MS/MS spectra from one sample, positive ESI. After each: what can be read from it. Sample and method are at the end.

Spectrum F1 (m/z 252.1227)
over 50%: [252.123 [precursor]]
20 to 50%: [234.112 [C13H16NO3+ (H2O lost)]]
5 to 20%: [164.107 [C10H14NO+ (C3H4O3 lost)], 192.102 [C11H14NO2+ (C2H4O2 lost)], 235.115]
up to 5%: [57.070, 59.050, 84.959, 104.107 [C5H14NO+], 132.102, 163.099, 165.110, 174.091 [C11H12NO+ (C2H6O3 lost)], 176.107 [C11H14NO+ (C2H4O3 lost)], 193.106, 208.133, 220.097 [C12H14NO3+ (CH4O lost)], 232.928]
Assignment: Likely formula C13H17NO4 ([M+H]+, ion C13H18NO4+). (p = 0.95). tR 0.4 min.
Ranked candidates for C13H17NO4 [M+H]+: 0.05 methyl 2-hydroxy-2-(3-morpholin-4-ylphenyl)acetate, COC(=O)C(O)c1cccc(N2CCOCC2)c1; 0.05 methyl 2-hydroxy-2-(2-morpholin-4-ylphenyl)acetate, COC(=O)C(O)c1ccccc1N1CCOCC1; 0.90 other

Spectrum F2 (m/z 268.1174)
over 50%: [164.107 [C10H14NO+], 268.118 [precursor]]
20 to 50%: [192.102 [C11H14NO2+ (C2H4O3 lost)], 250.107 [C13H16NO4+ (H2O lost)]]
5 to 20%: [73.029 [C3H5O2+], 89.060 [C4H9O2+], 124.048, 133.086 [C6H13O3+], 136.062, 165.111, 190.085 [C11H12NO2+ (C2H6O3 lost)], 208.097 [C11H14NO3+ (C2H4O2 lost)], 222.112 [C12H16NO3+ (CH2O2 lost)], 224.129 [C12H18NO3+ (CO2 lost)], 236.092 [C12H14NO4+ (CH4O lost)]]
up to 5%: [163.099, 193.106, 251.111]
Assignment: Likely formula C13H17NO5 ([M+H]+, ion C13H18NO5+). (p = 0.94). tR 0.4 min.

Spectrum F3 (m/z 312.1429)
over 50%: [192.102 [C11H14NO2+], 262.107 [C14H16NO4+ (CH6O2 lost)], 294.133 [C15H20NO5+ (H2O lost)], 312.144 [precursor]]
20 to 50%: [73.029 [C3H5O2+], 89.060 [C4H9O2+], 164.107 [C10H14NO+], 234.112 [C13H16NO3+ (C2H6O3 lost)], 280.118 [C14H18NO5+ (CH4O lost)]]
5 to 20%: [133.086 [C6H13O3+], 163.099, 193.105, 239.148, 244.096 [C14H14NO3+ (CH8O3 lost)], 248.900, 263.110, 266.139 [C14H20NO4+ (CH2O2 lost)], 295.136]
Assignment: C15H22NO6+ fits the precursor and fragments; [M+H]+ of C15H21NO6. Structure not assigned. tR 0.4 min.

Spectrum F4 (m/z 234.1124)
over 50%: [234.113 [precursor]]
5 to 20%: [206.117 [C12H16NO2+ (CO lost)]]
up to 5%: [57.070 [C4H9+], 71.049 [C4H7O+], 84.960, 86.060 [C4H8NO+], 87.044 [C4H7O2+], 101.060 [C5H9O2+], 113.964, 131.974, 136.112 [C9H14N+ (C4H2O3 lost)], 156.102, 160.112 [C11H14N+ (C2H2O3 lost)], 179.106 [C11H15O2+ (C2HNO lost)], 188.107 [C12H14NO+ (CH2O2 lost)], 206.082 [C11H12NO3+ (C2H4 lost)], 210.952, 217.107]
Assignment: Best ion formula, uncertain: C13H16NO3+. (p = 0.82). tR 0.4 min.

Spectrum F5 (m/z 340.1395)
over 50%: [164.107 [C10H14NO+], 192.101 [C11H14NO2+], 278.138 [C15H20NO4+ (CH2O3 lost)], 322.128 [C16H20NO6+ (H2O lost)]]
20 to 50%: [131.034 [C5H7O4+], 193.106, 272.092 [C15H14NO4+ (CH8O3 lost)], 340.137 [precursor]]
5 to 20%: [80.948, 87.044 [C4H7O2+], 163.099, 218.118 [C13H16NO2+], 222.111 [C12H16NO3+], 246.112 [C14H16NO3+ (C2H6O4 lost)], 279.143, 296.148 [C15H22NO5+ (CO2 lost)], 304.118 [C16H18NO5+ (2 H2O lost)], 323.130]
Assignment: Best ion formula, uncertain: C16H22NO7+. (p = 0.65). tR 0.4 min.

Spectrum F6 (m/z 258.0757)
over 50%: [214.086 [C13H12NO2+ (CO2 lost)]]
20 to 50%: [258.076 [precursor]]
5 to 20%: [140.068, 215.089]
up to 5%: [84.960, 95.086, 168.081, 186.054, 196.076, 212.070 [C13H10NO2+ (CH2O2 lost)], 222.144]
Assignment: Best ion formula, uncertain: C14H12NO4+. (p = 0.80). tR 0.4 min.

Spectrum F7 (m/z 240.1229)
over 50%: [89.060 [C4H9O2+], 101.060 [C5H9O2+], 240.123 [precursor]]
20 to 50%: [59.050 [C3H7O+], 105.034 [C7H5O+], 133.086 [C6H13O3+], 163.075 [C10H11O2+ (C2H7NO2 lost)], 195.123, 208.097 [C11H14NO3+ (CH4O lost)]]
5 to 20%: [73.029 [C3H5O2+]]
up to 5%: [90.063, 95.085, 107.070, 109.065, 109.101, 164.079, 177.112, 180.038]
Assignment: Ion formula C12H18NO4+; adduct and structure open. (p = 0.97). tR 0.4 min.

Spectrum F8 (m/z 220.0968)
over 50%: [220.097 [precursor]]
20 to 50%: [192.102 [C11H14NO2+ (CO lost)]]
5 to 20%: [90.977]
up to 5%: [87.044 [C4H7O2+], 150.091, 174.091, 178.086 [C10H12NO2+ (C2H2O lost)], 193.105]
Assignment: Best ion formula, uncertain: C12H14NO3+. (p = 0.83). tR 0.5 min.

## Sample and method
Organism: Homo sapiens
Instrument: Q Exactive
Sample metadata: run type: standard; extract: ethanol-water (9:1); method: C18 reverse phase, positive ESI, Q Exactive
Tags: SEED, untargeted metabolomics, fecal
